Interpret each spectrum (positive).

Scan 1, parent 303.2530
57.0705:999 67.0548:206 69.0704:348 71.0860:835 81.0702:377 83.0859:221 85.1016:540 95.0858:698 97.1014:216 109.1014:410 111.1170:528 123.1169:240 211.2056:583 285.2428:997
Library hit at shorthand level: MG 14:0 | C17H34O4 | [M+H]+. Compound class: monoacylglycerol. Eluted at 1328 s.
Peak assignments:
  m/z 57.0705 C4H9+
  m/z 67.0548 C5H7+
  m/z 69.0704 C5H9+
  m/z 71.0860 C5H11+
  m/z 81.0702 C6H9+
  m/z 83.0859 C6H11+
  m/z 85.1016 C6H13+
  m/z 95.0858 C7H11+
  m/z 97.1014 C7H13+
  m/z 109.1014 C8H13+ (C9H22O4 lost)
  m/z 111.1170 C8H15+ (C9H20O4 lost)
  m/z 123.1169 C9H15+ (C8H20O4 lost)
  m/z 211.2056 C14H27O+ (C3H8O3 lost)
  m/z 285.2428 C17H33O3+ (H2O lost)

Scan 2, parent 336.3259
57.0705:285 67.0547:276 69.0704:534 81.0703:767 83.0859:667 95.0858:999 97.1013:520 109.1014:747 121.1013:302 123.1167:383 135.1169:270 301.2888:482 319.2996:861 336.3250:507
Ion C22H42NO+, likely [M+H]+ of C22H41NO; structure open. Confidence 0.93. Eluted at 1345 s.
Peak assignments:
  m/z 57.0705 C4H9+
  m/z 67.0547 C5H7+
  m/z 69.0704 C5H9+
  m/z 81.0703 C6H9+
  m/z 83.0859 C6H11+
  m/z 95.0858 C7H11+
  m/z 97.1013 C7H13+
  m/z 109.1014 C8H13+
  m/z 121.1013 C9H13+
  m/z 123.1167 C9H15+
  m/z 135.1169 C10H15+
  m/z 301.2888 C22H37+ (H2O + NH3 lost)
  m/z 319.2996 C22H39O+ (NH3 lost)
  m/z 336.3250 C22H42NO+ (precursor)

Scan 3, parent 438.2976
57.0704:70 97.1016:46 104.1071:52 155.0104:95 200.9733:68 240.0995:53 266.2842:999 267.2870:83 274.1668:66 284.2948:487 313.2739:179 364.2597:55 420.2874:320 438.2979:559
Tentative: LPE O-16:1 (C21H44NO6P, [M+H]+). (ether lysophosphatidylethanolamine). Eluted at 1404 s.
Peak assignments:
  m/z 97.1016 C7H13+
  m/z 155.0104 C3H8O5P+
  m/z 266.2842 C18H36N+ (C3H9O6P lost)
  m/z 284.2948 C18H38NO+ (C3H7O5P lost)
  m/z 420.2874 C21H43NO5P+ (H2O lost)
  m/z 438.2979 C21H45NO6P+ (precursor)

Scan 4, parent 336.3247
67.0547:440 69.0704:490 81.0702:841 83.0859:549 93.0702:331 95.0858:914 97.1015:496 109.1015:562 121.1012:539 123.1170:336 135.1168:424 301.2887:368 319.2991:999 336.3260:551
Ion C22H42NO+, likely [M+H]+ of C22H41NO; structure open. Confidence 0.92. Eluted at 1486 s.
Peak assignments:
  m/z 67.0547 C5H7+
  m/z 69.0704 C5H9+
  m/z 81.0702 C6H9+
  m/z 83.0859 C6H11+
  m/z 93.0702 C7H9+
  m/z 95.0858 C7H11+
  m/z 97.1015 C7H13+
  m/z 109.1015 C8H13+
  m/z 121.1012 C9H13+
  m/z 123.1170 C9H15+
  m/z 135.1168 C10H15+
  m/z 301.2887 C22H37+ (H2O + NH3 lost)
  m/z 319.2991 C22H39O+ (NH3 lost)
  m/z 336.3260 C22H42NO+ (precursor)

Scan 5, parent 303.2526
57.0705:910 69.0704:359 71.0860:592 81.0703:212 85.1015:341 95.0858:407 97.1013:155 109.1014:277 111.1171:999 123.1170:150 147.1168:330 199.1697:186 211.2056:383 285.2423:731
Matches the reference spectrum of MG 14:0: C17H34O4, ion [M+H]+. The spectrum gives chain length, not branching or attachment site. Class: monoacylglycerol. Eluted at 1271 s.
Peak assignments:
  m/z 57.0705 C4H9+
  m/z 69.0704 C5H9+
  m/z 71.0860 C5H11+
  m/z 81.0703 C6H9+
  m/z 85.1015 C6H13+
  m/z 95.0858 C7H11+
  m/z 97.1013 C7H13+
  m/z 109.1014 C8H13+ (C9H22O4 lost)
  m/z 111.1171 C8H15+ (C9H20O4 lost)
  m/z 123.1170 C9H15+ (C8H20O4 lost)
  m/z 211.2056 C14H27O+ (C3H8O3 lost)
  m/z 285.2423 C17H33O3+ (H2O lost)

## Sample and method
Species: Pavona decussata
Mass spectrometer: ThermoTM Q-ExactiveTM mass spectrometer
Preparation in this study: Coral metabolite extracts analysed by UPLC coupled to quadrupole-Orbitrap mass spectrometry (Q Exactive).
Sample: material: coral
Title: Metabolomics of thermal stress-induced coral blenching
